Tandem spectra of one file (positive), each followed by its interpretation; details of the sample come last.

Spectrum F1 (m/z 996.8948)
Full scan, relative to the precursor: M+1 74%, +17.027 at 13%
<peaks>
91.949  1.00,
701.649  0.94 [C46H85O4+],
81.070  0.92 [C6H9+],
95.086  0.92 [C7H11+],
597.491  0.90 [C39H65O4+],
109.101  0.87 [C8H13+],
699.626  0.64 [C46H83O4+],
97.102  0.59 [C7H13+],
91.955  0.54,
85.102  0.52 [C6H13+],
71.086  0.50 [C5H11+],
675.633  0.49 [C44H83O4+],
133.101  0.48 [C10H13+],
83.085  0.46 [C6H11+],
93.070  0.45 [C7H9+],
79.055  0.44 [C6H7+],
111.118  0.41 [C8H15+],
203.180  0.41 [C15H23+]
</peaks>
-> Lipid: TG 61:5 (C64H114O6, [M+NH4]+). Sum composition; the individual chains are not resolved. Retention time: 21.8 min. Collision energy 27.5.

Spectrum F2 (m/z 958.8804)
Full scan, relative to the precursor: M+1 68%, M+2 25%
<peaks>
661.614  1.00 [C43H81O4+],
659.600  0.88 [C43H79O4+],
601.522  0.86 [C39H69O4+],
95.086  0.76 [C7H11+],
81.070  0.62 [C6H9+],
109.102  0.48 [C8H13+],
67.055  0.39 [C5H7+],
97.102  0.35 [C7H13+],
83.086  0.35 [C6H11+],
123.117  0.34 [C9H15+],
69.070  0.31 [C5H9+],
71.086  0.30 [C5H11+],
121.102  0.23 [C9H13+],
263.237  0.22 [C18H31O+],
85.102  0.21 [C6H13+],
111.118  0.17 [C8H15+],
91.954  0.17,
265.255  0.17 [C18H33O+]
</peaks>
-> triacylglycerol; TG 58:3; C61H112O6; [M+NH4]+. Sum composition; the individual chains are not resolved. Retention time: 21.8 min. Collision energy 27.5.

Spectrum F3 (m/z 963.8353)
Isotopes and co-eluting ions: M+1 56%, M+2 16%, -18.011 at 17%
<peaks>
963.839  1.00 [precursor],
623.503  0.12 [C39H68NaO4+],
601.524  0.10,
91.949  0.09,
681.586  0.07,
91.955  0.07,
683.599  0.07,
81.070  0.06 [C6H9+],
107.094  0.05,
107.087  0.05 [C8H11+],
83.086  0.05 [C6H11+],
95.086  0.04 [C7H11+],
109.102  0.03 [C8H13+],
661.612  0.03,
195.806  0.03,
653.553  0.03,
148.178  0.03,
125.168  0.02
</peaks>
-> C61H112NaO6+; most likely C61H112O6 as [M+Na]+. No structure assigned. Likely class: Glycerolipids. Confidence 0.95. Retention time: 21.8 min. Collision energy 27.5.

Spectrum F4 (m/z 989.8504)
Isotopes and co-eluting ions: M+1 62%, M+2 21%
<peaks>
989.853  1.00 [precursor],
709.614  0.19,
91.949  0.13,
621.489  0.12 [C39H66NaO4+],
687.631  0.12,
95.086  0.07 [C7H11+],
81.070  0.06 [C6H9+],
599.507  0.06,
109.984  0.05,
904.283  0.04,
109.102  0.03 [C8H13+],
120.018  0.03,
601.511  0.03,
538.422  0.03,
69.960  0.03,
254.857  0.03,
139.096  0.03,
164.907  0.03
</peaks>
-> C63H114NaO6+; most likely C63H114O6 as [M+Na]+. No structure assigned. Likely class: Glycerolipids. Confidence 0.91. Retention time: 21.8 min. Collision energy 27.5.

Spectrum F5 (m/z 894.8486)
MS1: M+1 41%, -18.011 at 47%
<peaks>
621.584  1.00 [C40H77O4+],
95.086  0.60 [C7H11+],
593.551  0.47 [C38H73O4+],
551.505  0.47 [C35H67O4+],
71.086  0.42 [C5H11+],
85.102  0.41 [C6H13+],
109.102  0.34 [C8H13+],
83.086  0.31 [C6H11+],
97.102  0.29 [C7H13+],
81.070  0.28 [C6H9+],
579.535  0.24 [C37H71O4+],
123.117  0.19 [C9H15+],
239.237  0.17 [C16H31O+],
91.952  0.17,
67.055  0.15 [C5H7+],
69.070  0.15 [C5H9+],
111.117  0.14 [C8H15+],
607.566  0.13 [C39H75O4+]
</peaks>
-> Level 3: TG 53:0 | C56H108O6 | [M+NH4]+. Sum composition; the individual chains are not resolved. Retention time: 21.8 min. Collision energy 27.5.

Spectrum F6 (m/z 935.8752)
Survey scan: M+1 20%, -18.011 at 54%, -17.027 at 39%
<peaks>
95.086  1.00 [C7H11+],
81.070  0.99 [C6H9+],
91.954  0.91,
67.055  0.85 [C5H7+],
97.102  0.75 [C7H13+],
577.509  0.74,
83.086  0.70 [C6H11+],
638.608  0.60 [C40H80NO4+],
637.605  0.60,
636.599  0.54 [C40H78NO4+],
123.117  0.52 [C9H15+],
661.603  0.52,
85.101  0.48 [C6H13+],
633.572  0.48,
71.086  0.45 [C5H11+],
96.089  0.45,
151.149  0.44 [C11H19+],
743.381  0.42
</peaks>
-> Composition C58H115N2O6+; not identified further. This ion alone may not settle the call. Confidence 0.98. Retention time: 21.8 min. Collision energy 27.5.

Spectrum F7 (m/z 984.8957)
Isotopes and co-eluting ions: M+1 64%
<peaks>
687.632  1.00 [C45H83O4+],
95.086  0.54 [C7H11+],
599.505  0.53 [C39H67O4+],
81.070  0.44 [C6H9+],
109.102  0.32 [C8H13+],
123.117  0.21 [C9H15+],
263.238  0.20 [C18H31O+],
83.086  0.16 [C6H11+],
97.101  0.16 [C7H13+],
71.086  0.14 [C5H11+],
91.951  0.13,
121.102  0.11 [C9H13+],
85.102  0.10 [C6H13+],
137.133  0.09 [C10H17+],
93.070  0.09 [C7H9+],
69.070  0.09 [C5H9+],
135.117  0.09 [C10H15+],
107.086  0.08 [C8H11+]
</peaks>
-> triacylglycerol; TG 60:4; C63H114O6; [M+NH4]+. Sum composition; the individual chains are not resolved. Retention time: 21.8 min. Collision energy 27.5.

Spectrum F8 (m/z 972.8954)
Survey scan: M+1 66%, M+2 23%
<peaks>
675.631  1.00 [C44H83O4+],
601.521  0.82 [C39H69O4+],
95.086  0.75 [C7H11+],
673.616  0.72 [C44H81O4+],
81.070  0.67 [C6H9+],
109.102  0.42 [C8H13+],
97.102  0.34 [C7H13+],
83.086  0.32 [C6H11+],
123.117  0.29 [C9H15+],
71.086  0.29 [C5H11+],
263.238  0.20 [C18H31O+],
69.070  0.18 [C5H9+],
149.133  0.18 [C11H17+],
135.117  0.18 [C10H15+],
121.102  0.17 [C9H13+],
111.117  0.17 [C8H15+],
85.102  0.16 [C6H13+],
265.254  0.15 [C18H33O+]
</peaks>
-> triacylglycerol; TG 59:3; C62H114O6; [M+NH4]+. Only the total of carbons and double bonds is known. Retention time: 21.9 min. Collision energy 27.5.

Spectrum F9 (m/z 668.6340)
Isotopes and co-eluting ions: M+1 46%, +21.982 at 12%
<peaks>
369.353  1.00 [C27H45+],
147.117  0.27 [C11H15+],
161.133  0.27 [C12H17+],
135.117  0.22 [C10H15+],
175.148  0.14 [C13H19+],
109.102  0.13 [C8H13+],
95.086  0.12 [C7H11+],
243.211  0.11 [C18H27+],
215.180  0.09 [C16H23+],
287.274  0.09 [C21H35+],
189.165  0.09 [C14H21+],
149.133  0.09 [C11H17+],
203.180  0.08 [C15H23+],
257.227  0.08 [C19H29+],
123.118  0.08 [C9H15+],
71.086  0.08 [C5H11+],
259.243  0.08 [C19H31+],
121.102  0.07 [C9H13+]
</peaks>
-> cholesteryl ester; CE 18:1; C45H78O2; [M+NH4]+. Double-bond position and branching are not determined. Retention time: 22.0 min. Collision energy 27.5.

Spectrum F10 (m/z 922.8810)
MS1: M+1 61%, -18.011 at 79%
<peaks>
649.615  1.00 [C42H81O4+],
95.086  0.49 [C7H11+],
621.583  0.41 [C40H77O4+],
71.086  0.41 [C5H11+],
551.505  0.37 [C35H67O4+],
81.070  0.33 [C6H9+],
85.101  0.33 [C6H13+],
109.101  0.31 [C8H13+],
83.086  0.25 [C6H11+],
97.102  0.25 [C7H13+],
579.538  0.23 [C37H71O4+],
123.117  0.22 [C9H15+],
239.238  0.15 [C16H31O+],
111.117  0.14 [C8H15+],
69.070  0.14 [C5H9+],
91.953  0.14,
663.626  0.12 [C43H83O4+],
67.055  0.10 [C5H7+]
</peaks>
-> Level 3: TG 55:0 | C58H112O6 | [M+NH4]+. Retention time: 22.1 min. Collision energy 27.5.

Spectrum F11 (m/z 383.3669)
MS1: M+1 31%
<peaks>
383.368  1.00 [precursor],
147.117  0.33 [C11H15+],
161.133  0.29 [C12H17+],
135.117  0.22 [C10H15+],
95.086  0.21 [C7H11+],
109.102  0.16 [C8H13+],
81.070  0.15 [C6H9+],
175.149  0.15 [C13H19+],
149.133  0.12 [C11H17+],
123.117  0.11 [C9H15+],
215.180  0.10 [C16H23+ loss of C12H24],
97.101  0.10 [C7H13+],
83.086  0.10 [C6H11+],
243.211  0.10 [C18H27+ loss of C10H20],
189.165  0.10 [C14H21+ loss of C14H26],
57.070  0.10 [C4H9+],
163.149  0.09 [C12H19+],
203.180  0.08 [C15H23+ loss of C13H24]
</peaks>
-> Composition C28H47+; not identified further. Likely class: Steroids and steroid derivatives. Confidence 1.00. Retention time: 22.1 min. Collision energy 27.5.
Possible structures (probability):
- 26% Campesterol, CC(C)C(C)CCC(C)C1CCC2C3CC=C4CC(O)CCC4(C)C3CCC12C as [M+H-H2O]+
- 4% 6alpha-hydroxycampestanol, CC(C)C(C)CCC(C)C1CCC2C3CC(O)C4CC(O)CCC4(C)C3CCC12C as [M+H-2H2O]+
- 70% other

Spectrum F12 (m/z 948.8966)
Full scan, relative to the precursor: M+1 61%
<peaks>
649.615  1.00 [C42H81O4+],
675.631  0.89 [C44H83O4+],
577.520  0.81 [C37H69O4+],
95.086  0.75 [C7H11+],
71.086  0.49 [C5H11+],
83.086  0.46 [C6H11+],
109.102  0.41 [C8H13+],
81.070  0.39 [C6H9+],
97.102  0.37 [C7H13+],
85.101  0.34 [C6H13+],
69.070  0.25 [C5H9+],
123.117  0.25 [C9H15+],
605.553  0.23 [C39H73O4+],
111.117  0.21 [C8H15+],
647.602  0.20 [C42H79O4+],
67.055  0.19 [C5H7+],
239.238  0.16 [C16H31O+],
265.254  0.15 [C18H33O+]
</peaks>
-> [M+NH4]+ of TG 57:1, C60H114O6 (rule-based lipid annotation). Only the total of carbons and double bonds is known. Retention time: 22.1 min. Collision energy 27.5.

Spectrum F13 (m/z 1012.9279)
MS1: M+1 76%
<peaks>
715.663  1.00 [C47H87O4+],
599.505  0.64 [C39H67O4+],
81.070  0.51 [C6H9+],
95.086  0.50 [C7H11+],
109.102  0.29 [C8H13+],
123.117  0.23 [C9H15+],
263.238  0.22 [C18H31O+],
83.086  0.18 [C6H11+],
97.102  0.17 [C7H13+],
91.953  0.17,
135.118  0.14 [C10H15+],
93.070  0.14 [C7H9+],
71.086  0.13 [C5H11+],
133.101  0.11 [C10H13+],
107.086  0.11 [C8H11+],
717.668  0.11,
121.102  0.11 [C9H13+],
137.133  0.11 [C10H17+]
</peaks>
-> triacylglycerol; TG 62:4; C65H118O6; [M+NH4]+. Only the total of carbons and double bonds is known. Retention time: 22.1 min. Collision energy 27.5.

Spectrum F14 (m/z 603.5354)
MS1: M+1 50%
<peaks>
95.086  1.00 [C7H11+],
81.070  0.89 [C6H9+],
603.535  0.69 [precursor],
83.086  0.55 [C6H11+],
69.070  0.53 [C5H9+],
71.086  0.52 [C5H11+],
57.070  0.51 [C4H9+],
109.102  0.48 [C8H13+],
67.055  0.48 [C5H7+],
121.102  0.48 [C9H13+],
97.102  0.41 [C7H13+],
111.117  0.33 [C8H15+],
55.055  0.30 [C4H7+],
135.118  0.25 [C10H15+],
85.101  0.22 [C6H13+],
265.255  0.21 [C18H33O+],
91.949  0.20,
123.117  0.20 [C9H15+]
</peaks>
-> Composition C39H71O4+; not identified further. Likely class: Glycerolipids. Confidence 1.00. Retention time: 22.2 min. Collision energy 27.5.

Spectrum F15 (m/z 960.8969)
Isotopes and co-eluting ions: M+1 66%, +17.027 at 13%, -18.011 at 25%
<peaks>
575.505  1.00 [C37H67O4+],
663.630  0.96 [C43H83O4+],
687.632  0.87 [C45H83O4+],
81.070  0.70 [C6H9+],
95.086  0.67 [C7H11+],
71.086  0.47 [C5H11+],
109.102  0.43 [C8H13+],
83.086  0.42 [C6H11+],
85.102  0.39 [C6H13+],
123.117  0.33 [C9H15+],
97.102  0.28 [C7H13+],
91.952  0.28,
67.055  0.24 [C5H7+],
659.596  0.19 [C43H79O4+],
137.133  0.19 [C10H17+],
263.239  0.18 [C18H31O+],
603.532  0.17 [C39H71O4+],
661.612  0.17 [C43H81O4+]
</peaks>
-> Level 3: TG 58:2 | C61H114O6 | [M+NH4]+. Retention time: 22.2 min. Collision energy 27.5.

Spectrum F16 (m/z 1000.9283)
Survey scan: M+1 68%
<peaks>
703.662  1.00 [C46H87O4+],
601.522  0.96 [C39H69O4+],
95.086  0.77 [C7H11+],
701.646  0.77 [C46H85O4+],
81.070  0.65 [C6H9+],
109.102  0.49 [C8H13+],
97.102  0.40 [C7H13+],
83.086  0.34 [C6H11+],
123.117  0.31 [C9H15+],
263.237  0.25 [C18H31O+],
111.117  0.23 [C8H15+],
71.086  0.21 [C5H11+],
91.952  0.21,
673.611  0.20 [C44H81O4+],
85.102  0.20 [C6H13+],
629.549  0.20 [C41H73O4+],
121.102  0.17 [C9H13+],
137.133  0.16 [C10H17+]
</peaks>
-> [M+NH4]+ of TG 61:3, C64H118O6 (rule-based lipid annotation). Sum composition; the individual chains are not resolved. Retention time: 22.2 min. Collision energy 27.5.

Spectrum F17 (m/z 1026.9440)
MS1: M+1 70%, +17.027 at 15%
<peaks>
729.672  1.00,
91.950  0.98,
599.502  0.66 [C39H67O4+],
95.086  0.63 [C7H11+],
81.070  0.45 [C6H9+],
121.102  0.28 [C9H13+],
134.164  0.26,
109.101  0.25 [C8H13+],
71.086  0.24 [C5H11+],
420.356  0.23,
200.909  0.22,
182.867  0.22,
137.133  0.21 [C10H17+],
297.241  0.21,
97.101  0.20 [C7H13+],
75.015  0.19
</peaks>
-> Composition C66H124NO6+; not identified further. Likely class: Glycerolipids. Confidence 1.00. Retention time: 22.2 min. Collision energy 27.5.

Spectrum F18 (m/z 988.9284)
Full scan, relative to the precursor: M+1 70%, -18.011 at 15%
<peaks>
689.646  1.00 [C45H85O4+],
603.536  0.57 [C39H71O4+],
95.086  0.47 [C7H11+],
81.070  0.34 [C6H9+],
83.086  0.30 [C6H11+],
109.102  0.28 [C8H13+],
97.102  0.26 [C7H13+],
265.253  0.22 [C18H33O+],
71.086  0.19 [C5H11+],
111.117  0.17 [C8H15+],
69.070  0.17 [C5H9+],
135.117  0.17 [C10H15+],
85.101  0.15 [C6H13+],
121.102  0.14 [C9H13+],
631.568  0.14 [C41H75O4+],
123.117  0.13 [C9H15+],
661.611  0.12 [C43H81O4+],
691.663  0.11 [C45H87O4+]
</peaks>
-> [M+NH4]+ of TG 60:2, C63H118O6 (rule-based lipid annotation). Retention time: 22.2 min. Collision energy 27.5.

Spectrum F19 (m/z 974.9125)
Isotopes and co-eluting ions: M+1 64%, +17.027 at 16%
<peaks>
677.646  1.00 [C44H85O4+],
575.507  0.66 [C37H67O4+],
95.086  0.64 [C7H11+],
81.070  0.50 [C6H9+],
701.648  0.40 [C46H85O4+],
603.534  0.39 [C39H71O4+],
85.101  0.32 [C6H13+],
109.102  0.32 [C8H13+],
71.086  0.32 [C5H11+],
91.952  0.29,
123.117  0.26 [C9H15+],
673.612  0.25 [C44H81O4+],
97.102  0.23 [C7H13+],
83.086  0.22 [C6H11+],
675.626  0.19 [C44H83O4+],
69.070  0.18 [C5H9+],
226.953  0.16,
137.133  0.13 [C10H17+]
</peaks>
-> [M+NH4]+ of TG 59:2, C62H116O6 (rule-based lipid annotation). Sum composition; the individual chains are not resolved. Retention time: 22.2 min. Collision energy 27.5.

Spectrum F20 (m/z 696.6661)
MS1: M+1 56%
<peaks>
369.353  1.00 [C27H45+],
161.133  0.32 [C12H17+],
147.117  0.28 [C11H15+],
91.950  0.22,
149.133  0.17 [C11H17+],
327.231  0.16 [C22H31O2+],
109.101  0.16 [C8H13+],
95.086  0.15 [C7H11+],
135.117  0.15 [C10H15+],
175.148  0.11 [C13H19+],
243.211  0.10 [C18H27+],
91.955  0.09,
111.117  0.09 [C8H15+],
511.774  0.09,
71.086  0.08 [C5H11+],
203.180  0.08 [C15H23+],
296.940  0.07,
345.902  0.07
</peaks>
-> Level 3: CE 20:1 | C47H82O2 | [M+NH4]+. Retention time: 22.3 min. Collision energy 27.5.

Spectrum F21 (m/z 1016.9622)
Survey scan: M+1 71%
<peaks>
717.677  1.00 [C47H89O4+],
95.086  0.47 [C7H11+],
603.537  0.45 [C39H71O4+],
81.070  0.35 [C6H9+],
109.102  0.32 [C8H13+],
83.086  0.30 [C6H11+],
97.102  0.30 [C7H13+],
631.568  0.27 [C41H75O4+],
91.951  0.27,
111.117  0.27 [C8H15+],
689.643  0.20 [C45H85O4+],
123.117  0.20 [C9H15+],
743.688  0.19 [C49H91O4+],
659.592  0.18,
719.692  0.16 [C47H91O4+],
265.253  0.16 [C18H33O+],
71.086  0.15 [C5H11+],
85.101  0.15 [C6H13+]
</peaks>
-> Level 3: TG 62:2 | C65H122O6 | [M+NH4]+. Retention time: 22.5 min. Collision energy 27.5.

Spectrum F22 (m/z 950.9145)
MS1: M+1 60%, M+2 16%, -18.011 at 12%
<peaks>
677.646  1.00 [C44H85O4+],
91.952  0.81,
85.101  0.46 [C6H13+],
71.086  0.41 [C5H11+],
579.532  0.39 [C37H71O4+],
95.086  0.38 [C7H11+],
551.505  0.36 [C35H67O4+],
109.102  0.34 [C8H13+],
97.101  0.28 [C7H13+],
81.070  0.25 [C6H9+],
649.612  0.24 [C42H81O4+],
83.086  0.23 [C6H11+],
239.237  0.21 [C16H31O+],
491.759  0.20,
410.976  0.17,
493.797  0.17,
119.845  0.17,
504.126  0.16
</peaks>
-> Lipid: TG 57:0 (C60H116O6, [M+NH4]+). Retention time: 22.5 min. Collision energy 27.5.

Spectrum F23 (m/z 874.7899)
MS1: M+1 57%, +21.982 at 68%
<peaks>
575.504  1.00 [C37H67O4+],
577.517  0.85 [C37H69O4+],
601.519  0.84 [C39H69O4+],
91.953  0.71,
95.086  0.54 [C7H11+],
81.070  0.37 [C6H9+],
83.086  0.33 [C6H11+],
797.672  0.33,
67.055  0.33 [C5H7+],
97.102  0.32 [C7H13+],
678.877  0.30,
175.013  0.29,
165.166  0.28,
135.118  0.28 [C10H15+],
607.036  0.28,
418.175  0.27,
69.070  0.27 [C5H9+],
137.079  0.25
</peaks>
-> Composition C55H104NO6+; not identified further. Likely class: Glycerolipids. Confidence 1.00. Retention time: 22.6 min. Collision energy 27.5.

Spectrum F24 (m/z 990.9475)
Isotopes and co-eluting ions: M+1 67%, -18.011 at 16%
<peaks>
691.663  1.00 [C45H87O4+],
717.678  0.71 [C47H89O4+],
577.520  0.64 [C37H69O4+],
605.553  0.55 [C39H73O4+],
109.102  0.55 [C8H13+],
95.086  0.53 [C7H11+],
81.070  0.51 [C6H9+],
91.951  0.42,
85.101  0.40 [C6H13+],
97.102  0.35 [C7H13+],
83.086  0.34 [C6H11+],
71.086  0.32 [C5H11+],
689.641  0.31 [C45H85O4+],
123.118  0.29 [C9H15+],
633.582  0.21 [C41H77O4+],
663.629  0.21 [C43H83O4+],
69.070  0.19 [C5H9+],
135.118  0.18 [C10H15+]
</peaks>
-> triacylglycerol; TG 60:1; C63H120O6; [M+NH4]+. Only the total of carbons and double bonds is known. Retention time: 22.6 min. Collision energy 27.5.

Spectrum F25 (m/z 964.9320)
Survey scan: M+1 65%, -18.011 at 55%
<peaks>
691.663  1.00 [C45H87O4+],
663.631  0.49 [C43H83O4+],
95.086  0.37 [C7H11+],
551.506  0.33 [C35H67O4+],
579.537  0.32 [C37H71O4+],
71.086  0.29 [C5H11+],
109.101  0.29 [C8H13+],
85.101  0.28 [C6H13+],
91.950  0.26,
81.070  0.26 [C6H9+],
83.086  0.24 [C6H11+],
635.600  0.22 [C41H79O4+],
97.102  0.22 [C7H13+],
123.118  0.21 [C9H15+],
239.238  0.17 [C16H31O+],
607.572  0.12 [C39H75O4+],
111.118  0.12 [C8H15+],
226.954  0.11
</peaks>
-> Best ion formula, uncertain: C61H122NO6+. Retention time: 22.6 min. Collision energy 27.5.

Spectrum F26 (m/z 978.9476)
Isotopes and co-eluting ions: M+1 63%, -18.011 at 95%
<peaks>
705.673  1.00 [C46H89O4+],
91.954  0.98,
91.948  0.59,
691.662  0.46 [C45H87O4+],
933.648  0.45,
123.117  0.42 [C9H15+],
95.086  0.38 [C7H11+],
71.086  0.34 [C5H11+],
388.105  0.34,
579.534  0.33 [C37H71O4+],
455.962  0.33,
111.117  0.32 [C8H15+],
97.102  0.31 [C7H13+],
366.913  0.30,
128.091  0.30,
476.892  0.29,
81.070  0.28 [C6H9+],
226.953  0.28
</peaks>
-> triacylglycerol; TG 59:0; C62H120O6; [M+NH4]+. Retention time: 22.7 min. Collision energy 27.5.

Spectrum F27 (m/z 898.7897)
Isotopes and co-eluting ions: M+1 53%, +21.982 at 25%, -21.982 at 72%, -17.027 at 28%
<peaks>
601.518  1.00 [C39H69O4+],
91.952  0.64,
95.086  0.56 [C7H11+],
599.500  0.44 [C39H67O4+],
81.070  0.42 [C6H9+],
109.102  0.23 [C8H13+],
135.117  0.21 [C10H15+],
537.347  0.21,
67.054  0.21 [C5H7+],
316.869  0.19,
83.086  0.19 [C6H11+],
265.249  0.19,
352.978  0.19,
779.721  0.17 [C49H95O6+ loss of C8H9N],
278.880  0.17,
63.895  0.12
</peaks>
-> [M+NH4]+ of TG 54:5, C57H100O6 (rule-based lipid annotation). Only the total of carbons and double bonds is known. Retention time: 22.8 min. Collision energy 27.5.

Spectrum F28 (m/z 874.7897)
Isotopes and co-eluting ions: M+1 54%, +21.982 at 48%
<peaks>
601.518  1.00 [C39H69O4+],
575.501  0.88 [C37H67O4+],
91.949  0.79,
577.518  0.67 [C37H69O4+],
95.086  0.55 [C7H11+],
81.070  0.48 [C6H9+],
83.086  0.34 [C6H11+],
576.505  0.32,
69.070  0.31 [C5H9+],
109.101  0.28 [C8H13+],
123.117  0.28 [C9H15+],
71.086  0.27 [C5H11+],
85.102  0.27 [C6H13+],
97.101  0.26 [C7H13+],
781.920  0.25,
311.932  0.24,
151.149  0.23 [C11H19+],
402.380  0.23
</peaks>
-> Composition C55H104NO6+; not identified further. Likely class: Glycerolipids. Confidence 1.00. Retention time: 23.0 min. Collision energy 27.5.

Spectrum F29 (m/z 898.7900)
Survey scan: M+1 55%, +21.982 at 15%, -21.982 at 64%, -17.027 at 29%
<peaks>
601.519  1.00 [C39H69O4+],
91.952  0.90,
81.070  0.76 [C6H9+],
599.502  0.64 [C39H67O4+],
95.085  0.46 [C7H11+],
109.101  0.33 [C8H13+],
693.566  0.30,
93.070  0.30 [C7H9+],
386.782  0.29,
67.055  0.28 [C5H7+],
121.102  0.26 [C9H13+],
466.075  0.25,
97.102  0.24 [C7H13+],
123.117  0.21 [C9H15+]
</peaks>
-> Composition C57H104NO6+; not identified further. Likely class: Glycerolipids. Confidence 0.99. Retention time: 23.2 min. Collision energy 27.5.

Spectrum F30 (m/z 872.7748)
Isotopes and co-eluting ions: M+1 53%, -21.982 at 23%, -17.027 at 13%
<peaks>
575.509  1.00 [C37H67O4+],
91.952  0.81,
95.086  0.34 [C7H11+],
599.503  0.32 [C39H67O4+],
83.086  0.25 [C6H11+],
81.070  0.24 [C6H9+],
121.102  0.24 [C9H13+],
109.101  0.23 [C8H13+],
297.327  0.19,
698.593  0.19,
143.027  0.18,
383.710  0.18,
318.397  0.17
</peaks>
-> Lipid: TG 52:4 (C55H98O6, [M+NH4]+). Retention time: 23.5 min. Collision energy 27.5.

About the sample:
Sample origin: Mus musculus
MS platform: Thermo Q Exactive Orbitrap
Study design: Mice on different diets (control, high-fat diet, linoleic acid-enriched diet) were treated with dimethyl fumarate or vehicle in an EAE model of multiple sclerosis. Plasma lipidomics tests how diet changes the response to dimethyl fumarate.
Sample metadata: medium: control diet; material: blood plasma; treatment: dimethyl fumarate; chromatography: Reversed phase; Thermo Acclaim C30 (150 x 2.1mm,3um); sample source: Plasma
Title: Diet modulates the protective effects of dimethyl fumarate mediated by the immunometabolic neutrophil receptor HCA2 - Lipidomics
